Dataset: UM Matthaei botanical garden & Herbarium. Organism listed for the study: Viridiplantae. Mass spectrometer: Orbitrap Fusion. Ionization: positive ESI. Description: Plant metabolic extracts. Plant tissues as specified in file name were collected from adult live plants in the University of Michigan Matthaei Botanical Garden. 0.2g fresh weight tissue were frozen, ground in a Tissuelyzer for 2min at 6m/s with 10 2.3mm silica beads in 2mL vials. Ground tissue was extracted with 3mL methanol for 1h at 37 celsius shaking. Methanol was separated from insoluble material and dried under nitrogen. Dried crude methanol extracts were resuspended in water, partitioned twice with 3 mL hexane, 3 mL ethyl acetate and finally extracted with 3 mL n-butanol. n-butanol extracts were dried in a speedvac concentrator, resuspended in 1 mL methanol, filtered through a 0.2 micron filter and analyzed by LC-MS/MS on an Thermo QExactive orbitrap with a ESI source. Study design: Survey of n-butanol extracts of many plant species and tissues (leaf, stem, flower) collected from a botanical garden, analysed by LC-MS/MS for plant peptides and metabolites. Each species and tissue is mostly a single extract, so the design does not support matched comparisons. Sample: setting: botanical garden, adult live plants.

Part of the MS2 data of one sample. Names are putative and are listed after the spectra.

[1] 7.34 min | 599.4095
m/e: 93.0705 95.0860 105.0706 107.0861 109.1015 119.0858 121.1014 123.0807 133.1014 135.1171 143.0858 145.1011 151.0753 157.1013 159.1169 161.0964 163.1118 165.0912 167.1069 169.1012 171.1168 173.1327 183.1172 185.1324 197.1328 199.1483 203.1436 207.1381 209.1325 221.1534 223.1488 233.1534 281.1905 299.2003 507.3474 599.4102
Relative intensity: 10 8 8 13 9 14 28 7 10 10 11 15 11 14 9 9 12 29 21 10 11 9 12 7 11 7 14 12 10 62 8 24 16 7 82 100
ion: [C7H9+] [C7H11+] [C8H9+] [C8H11+] [C8H13+] [C9H11+] [C9H13+] [C8H11O+] [C10H13+] [C10H15+] [C11H11+] [C11H13+] [C9H11O2+] [C12H13+] [C12H15+] [C11H13O+] [C11H15O+] [C10H13O2+] [C10H15O2+] [C13H13+] [C13H15+] [C13H17+] [C14H15+] [C14H17+] [C15H17+] [C15H19+] [C14H19O+] [C13H19O2+] [C16H17+] [C14H21O2+] [C17H19+] [C15H21O2+] [C20H25O+] [C20H27O2+] [C33H47O4+] [precursor]
[2] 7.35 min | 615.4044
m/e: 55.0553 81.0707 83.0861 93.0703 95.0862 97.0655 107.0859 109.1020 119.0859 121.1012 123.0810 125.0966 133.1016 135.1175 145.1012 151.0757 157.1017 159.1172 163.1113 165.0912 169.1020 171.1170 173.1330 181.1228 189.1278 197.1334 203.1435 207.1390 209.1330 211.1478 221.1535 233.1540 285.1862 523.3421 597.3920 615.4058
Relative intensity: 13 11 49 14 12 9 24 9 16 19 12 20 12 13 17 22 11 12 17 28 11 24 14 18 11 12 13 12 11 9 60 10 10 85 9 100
ion: [C4H7+] [C6H9+] [C6H11+] [C7H9+] [C7H11+] [C6H9O+] [C8H11+] [C8H13+] [C9H11+] [C9H13+] [C8H11O+] [C8H13O+] [C10H13+] [C10H15+] [C11H13+] [C9H11O2+] [C12H13+] [C12H15+] [C11H15O+] [C10H13O2+] [C13H13+] [C13H15+] [C13H17+] [C11H17O2+] [C13H17O+] [C15H17+] [C14H19O+] [C13H19O2+] [C16H17+] [C16H19+] [C14H21O2+] [C15H21O2+] [C19H25O2+] [C33H47O5+] - [precursor]
[3] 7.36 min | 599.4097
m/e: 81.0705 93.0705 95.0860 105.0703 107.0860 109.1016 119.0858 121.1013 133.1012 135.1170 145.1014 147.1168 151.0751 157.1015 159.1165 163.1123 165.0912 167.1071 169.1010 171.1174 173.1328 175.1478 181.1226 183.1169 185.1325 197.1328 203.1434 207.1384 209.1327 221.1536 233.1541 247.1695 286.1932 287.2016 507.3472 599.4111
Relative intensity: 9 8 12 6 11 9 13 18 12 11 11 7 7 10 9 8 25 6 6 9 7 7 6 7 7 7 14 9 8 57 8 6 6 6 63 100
ion: [C6H9+] [C7H9+] [C7H11+] [C8H9+] [C8H11+] [C8H13+] [C9H11+] [C9H13+] [C10H13+] [C10H15+] [C11H13+] [C11H15+] [C9H11O2+] [C12H13+] [C12H15+] [C11H15O+] [C10H13O2+] [C10H15O2+] [C13H13+] [C13H15+] [C13H17+] [C13H19+] [C11H17O2+] [C14H15+] [C14H17+] [C15H17+] [C14H19O+] [C13H19O2+] [C16H17+] [C14H21O2+] [C15H21O2+] [C16H23O2+] - [C19H27O2+] [C33H47O4+] [precursor]
[4] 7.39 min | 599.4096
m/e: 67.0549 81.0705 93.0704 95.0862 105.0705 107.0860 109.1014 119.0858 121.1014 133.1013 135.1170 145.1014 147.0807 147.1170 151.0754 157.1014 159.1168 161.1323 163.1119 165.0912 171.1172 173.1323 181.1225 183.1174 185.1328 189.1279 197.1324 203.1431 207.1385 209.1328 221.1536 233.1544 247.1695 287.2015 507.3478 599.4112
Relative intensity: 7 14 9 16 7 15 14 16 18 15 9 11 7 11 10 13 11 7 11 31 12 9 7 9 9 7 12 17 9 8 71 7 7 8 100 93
ion: [C5H7+] [C6H9+] [C7H9+] [C7H11+] [C8H9+] [C8H11+] [C8H13+] [C9H11+] [C9H13+] [C10H13+] [C10H15+] [C11H13+] [C10H11O+] [C11H15+] [C9H11O2+] [C12H13+] [C12H15+] [C12H17+] [C11H15O+] [C10H13O2+] [C13H15+] [C13H17+] [C11H17O2+] [C14H15+] [C14H17+] [C13H17O+] [C15H17+] [C14H19O+] [C13H19O2+] [C16H17+] [C14H21O2+] [C15H21O2+] [C16H23O2+] [C19H27O2+] [C33H47O4+] [precursor]
[5] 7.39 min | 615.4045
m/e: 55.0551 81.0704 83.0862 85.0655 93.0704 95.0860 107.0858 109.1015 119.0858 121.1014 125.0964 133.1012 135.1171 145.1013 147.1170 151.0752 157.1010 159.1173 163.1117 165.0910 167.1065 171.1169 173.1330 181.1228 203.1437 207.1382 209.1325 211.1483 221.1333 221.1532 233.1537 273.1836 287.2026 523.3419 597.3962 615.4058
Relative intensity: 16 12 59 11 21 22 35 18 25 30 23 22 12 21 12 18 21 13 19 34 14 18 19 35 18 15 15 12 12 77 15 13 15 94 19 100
ion: [C4H7+] [C6H9+] [C6H11+] [C5H9O+] [C7H9+] [C7H11+] [C8H11+] [C8H13+] [C9H11+] [C9H13+] [C8H13O+] [C10H13+] [C10H15+] [C11H13+] [C11H15+] [C9H11O2+] [C12H13+] [C12H15+] [C11H15O+] [C10H13O2+] [C10H15O2+] [C13H15+] [C13H17+] [C11H17O2+] [C14H19O+] [C13H19O2+] [C16H17+] [C16H19+] [C17H17+] [C14H21O2+] [C15H21O2+] - - [C33H47O5+] [C40H53O4+] [precursor]
[6] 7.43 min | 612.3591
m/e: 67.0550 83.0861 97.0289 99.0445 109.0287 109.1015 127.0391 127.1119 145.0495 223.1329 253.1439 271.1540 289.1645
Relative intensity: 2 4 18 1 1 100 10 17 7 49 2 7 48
ion: - - [C5H5O2+] - - [C8H13+] [C6H7O3+] [C8H15O+] [C6H9O4+] [C13H19O3+] - [C14H23O5+] [C14H25O6+]
[7] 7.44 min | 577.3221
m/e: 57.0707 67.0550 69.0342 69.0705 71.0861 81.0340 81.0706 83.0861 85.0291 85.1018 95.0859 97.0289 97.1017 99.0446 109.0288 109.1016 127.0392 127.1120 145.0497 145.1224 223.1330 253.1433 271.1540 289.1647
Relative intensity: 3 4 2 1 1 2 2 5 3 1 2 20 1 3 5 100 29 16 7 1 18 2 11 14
ion: - [C5H7+] - - - - - [C6H11+] - - - [C5H5O2+] - - [C6H5O2+] [C8H13+] [C6H7O3+] [C8H15O+] [C6H9O4+] - [C13H19O3+] - [C14H23O5+] [C14H25O6+]
[8] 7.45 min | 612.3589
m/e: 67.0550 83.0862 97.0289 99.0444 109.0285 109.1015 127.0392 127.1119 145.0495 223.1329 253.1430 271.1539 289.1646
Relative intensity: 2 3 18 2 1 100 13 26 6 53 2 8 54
ion: - - [C5H5O2+] - - [C8H13+] [C6H7O3+] [C8H15O+] [C6H9O4+] [C13H19O3+] - [C14H23O5+] [C14H25O6+]
[9] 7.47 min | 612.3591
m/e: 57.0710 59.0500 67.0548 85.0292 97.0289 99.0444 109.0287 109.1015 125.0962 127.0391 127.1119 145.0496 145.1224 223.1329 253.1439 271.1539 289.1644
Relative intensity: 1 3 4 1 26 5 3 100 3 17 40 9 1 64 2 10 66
ion: - - [C5H7+] - [C5H5O2+] [C5H7O2+] - [C8H13+] - [C6H7O3+] [C8H15O+] [C6H9O4+] - [C13H19O3+] - [C14H23O5+] [C14H25O6+]
[10] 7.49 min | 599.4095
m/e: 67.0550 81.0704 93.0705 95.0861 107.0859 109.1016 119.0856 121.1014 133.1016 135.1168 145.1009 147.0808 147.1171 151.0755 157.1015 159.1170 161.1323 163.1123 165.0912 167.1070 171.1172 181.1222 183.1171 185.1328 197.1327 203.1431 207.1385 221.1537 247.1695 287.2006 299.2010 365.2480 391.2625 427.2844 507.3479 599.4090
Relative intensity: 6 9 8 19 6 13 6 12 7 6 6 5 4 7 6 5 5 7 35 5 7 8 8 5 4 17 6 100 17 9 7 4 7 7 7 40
ion: [C5H7+] [C6H9+] [C7H9+] [C7H11+] [C8H11+] [C8H13+] [C9H11+] [C9H13+] [C10H13+] [C10H15+] [C11H13+] [C10H11O+] [C11H15+] [C9H11O2+] [C12H13+] [C12H15+] [C12H17+] [C11H15O+] [C10H13O2+] [C10H15O2+] [C13H15+] [C11H17O2+] [C14H15+] [C14H17+] [C15H17+] [C14H19O+] [C13H19O2+] [C14H21O2+] [C16H23O2+] [C19H27O2+] [C20H27O2+] [C25H33O2+] [C27H35O2+] [C27H39O4+] [C33H47O4+] [precursor]
[11] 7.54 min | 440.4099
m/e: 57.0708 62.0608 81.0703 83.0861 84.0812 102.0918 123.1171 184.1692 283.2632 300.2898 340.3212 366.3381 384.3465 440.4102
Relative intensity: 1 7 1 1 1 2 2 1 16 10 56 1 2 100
ion: - [C2H8NO+] - - - [C5H12NO+] [C9H15+] - [C18H35O2+] [C18H38NO2+] [C21H42NO2+] - - [precursor]
[12] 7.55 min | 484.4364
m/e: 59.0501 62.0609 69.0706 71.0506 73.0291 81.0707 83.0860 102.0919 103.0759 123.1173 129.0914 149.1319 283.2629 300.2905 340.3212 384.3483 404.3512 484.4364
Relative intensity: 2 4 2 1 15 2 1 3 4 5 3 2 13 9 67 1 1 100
ion: - [C2H8NO+] - - [C3H5O2+] - - [C5H12NO+] [C5H11O2+] [C9H15+] [C7H13O2+] - [C18H35O2+] [C18H38NO2+] [C21H42NO2+] - - [precursor]

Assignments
1 (599.4095): Composition C40H55O4+; not identified further. Class: Prenol lipids. (p = 0.95)
2 (615.4044): Best ion formula, uncertain: C40H55O5+.
3 (599.4097): Composition C40H55O4+; not identified further. Class: Prenol lipids.
4 (599.4096): Composition C40H55O4+; not identified further. Class: Prenol lipids.
5 (615.4045): Best ion formula, uncertain: C40H55O5+.
6 (612.3591): Likely formula C28H50O13 ([M+NH4]+, ion C28H54NO13+).
Possible structures for C28H50O13 [M+NH4]+ (probability): 7% CCCCCCCC(=O)OCC1OC(OC2(COC(=O)CCCCCCC)OC(CO)C(O)C2O)C(O)C(O)C1O; 7% CCCCCCCC(=O)OCC1OC(OC2(CO)OC(COC(=O)CCCCCCC)C(O)C2O)C(O)C(O)C1O; 5% CC(C)CCCCC(=O)OCC1OC(OC2(COC(=O)CCCCC(C)C)OC(CO)C(O)C2O)C(O)C(O)C1O (in silico); 5% CCCCCCCC(=O)OCC1OC(OC2(CO)OC(CO)C(O)C2OC(=O)CCCCCCC)C(O)C(O)C1O; 4% CC(C)CCCCC(=O)OCC1OC(OC2(CO)OC(COC(=O)CCCCC(C)C)C(O)C2O)C(O)C(O)C1O (in silico); 72% none of these
7 (577.3221): Composition C28H49O12+; not identified further. (p = 0.99)
8 (612.3589): Likely formula C28H50O13 ([M+NH4]+, ion C28H54NO13+).
Possible structures for C28H50O13 [M+NH4]+ (probability): 7% CCCCCCCC(=O)OCC1OC(OC2(COC(=O)CCCCCCC)OC(CO)C(O)C2O)C(O)C(O)C1O; 7% CCCCCCCC(=O)OCC1OC(OC2(CO)OC(COC(=O)CCCCCCC)C(O)C2O)C(O)C(O)C1O; 5% CC(C)CCCCC(=O)OCC1OC(OC2(COC(=O)CCCCC(C)C)OC(CO)C(O)C2O)C(O)C(O)C1O (in silico); 5% CCCCCCCC(=O)OCC1OC(OC2(CO)OC(CO)C(O)C2OC(=O)CCCCCCC)C(O)C(O)C1O; 4% CC(C)CCCCC(=O)OCC1OC(OC2(CO)OC(COC(=O)CCCCC(C)C)C(O)C2O)C(O)C(O)C1O (in silico); 72% none of these
9 (612.3591): Likely formula C28H50O13 ([M+NH4]+, ion C28H54NO13+). Class: Saccharolipids.
Possible structures for C28H50O13 [M+NH4]+ (probability): 7% CCCCCCCC(=O)OCC1OC(OC2(COC(=O)CCCCCCC)OC(CO)C(O)C2O)C(O)C(O)C1O; 7% CCCCCCCC(=O)OCC1OC(OC2(CO)OC(COC(=O)CCCCCCC)C(O)C2O)C(O)C(O)C1O; 5% CC(C)CCCCC(=O)OCC1OC(OC2(COC(=O)CCCCC(C)C)OC(CO)C(O)C2O)C(O)C(O)C1O (in silico); 5% CCCCCCCC(=O)OCC1OC(OC2(CO)OC(CO)C(O)C2OC(=O)CCCCCCC)C(O)C(O)C1O; 4% CC(C)CCCCC(=O)OCC1OC(OC2(CO)OC(COC(=O)CCCCC(C)C)C(O)C2O)C(O)C(O)C1O (in silico); 72% none of these
10 (599.4095): Best ion formula, uncertain: C40H55O4+.
11 (440.4099): Likely formula C27H53NO3 ([M+H]+, ion C27H54NO3+). Class: Fatty Acyls. (p = 0.97).
Possible structures for C27H53NO3 [M+H]+ (probability): 20% CCCCCCCCCCCCCCCC(=O)OCCN1C(C)(C)CC(O)CC1(C)C (in silico); 80% none of these
12 (484.4364): Composition C29H58NO4+; not identified further. Class: Fatty Acyls.
